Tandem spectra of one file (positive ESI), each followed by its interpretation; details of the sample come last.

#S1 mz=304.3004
peak(91.055, 24) C7H7+
peak(92.058, 3)
peak(212.237, 100) C14H30N+ (C7H8 lost)
peak(213.241, 12)
peak(304.300, 74) C21H38N+ (precursor)
Assignment: [M]+ of C21H38N: Benzododecinium, CCCCCCCCCCCC[N+](C)(C)Cc1ccccc1, or an isomer much like it. Likely class: Benzene and substituted derivatives. (p = 0.97). RT = 7.3 min.
Chance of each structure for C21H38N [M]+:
  Benzododecinium, CCCCCCCCCCCC[N+](C)(C)Cc1ccccc1 (0.97)
  not listed (0.03)

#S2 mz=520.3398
peak(104.107, 17) C5H14NO+
peak(124.999, 8) C2H6O4P+
peak(166.061, 2)
peak(184.074, 100)
peak(185.076, 6)
peak(258.109, 3)
peak(337.273, 3)
peak(502.328, 4)
peak(520.339, 17) C26H51NO7P+ (precursor)
Assignment: Lipid: LPC 18:2 (C26H50NO7P, [M+H]+). RT = 7.4 min

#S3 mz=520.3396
peak(104.107, 17) C5H14NO+
peak(105.111, 3)
peak(124.999, 9) C2H6O4P+
peak(166.064, 2)
peak(184.073, 100) C5H15NO4P+
peak(185.075, 7)
peak(186.079, 2)
peak(258.109, 3)
peak(337.272, 2)
peak(502.327, 8) C26H49NO6P+ (H2O lost)
peak(520.338, 12) C26H51NO7P+ (precursor)
Assignment: [M+H]+ of LPC 18:2, C26H50NO7P (rule-based lipid annotation). The chain is known only by its carbons and double bonds. RT = 7.5 min

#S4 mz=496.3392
peak(104.107, 17) C5H14NO+
peak(125.000, 8) C2H6O4P+
peak(166.062, 2)
peak(184.074, 100)
peak(185.076, 5)
peak(258.111, 3)
peak(313.274, 5) C19H37O3+
peak(478.328, 6) C24H49NO6P+ (H2O lost)
peak(496.340, 12) C24H51NO7P+ (precursor)
Assignment: Fragments are those of a lysophosphatidylcholine. Mass fits LPC 16:0, C24H50NO7P, as [M+H]+. RT = 7.7 min

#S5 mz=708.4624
peak(133.089, 6)
peak(144.075, 6)
peak(177.112, 4)
peak(184.076, 3) C12H10NO+
peak(210.119, 4)
peak(465.266, 3) C22H42O8P+
peak(705.488, 3)
peak(706.601, 4)
peak(708.461, 100) C39H67NO8P+ (precursor)
Assignment: Precursor ion composition C39H67NO8P+; no structure assigned. RT = 10.8 min

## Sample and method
Species named by the depositors: Homo sapiens
MS platform: maXis
Material: child mattress dust
Health: no asthma
Project: Mattress Dust
MassIVE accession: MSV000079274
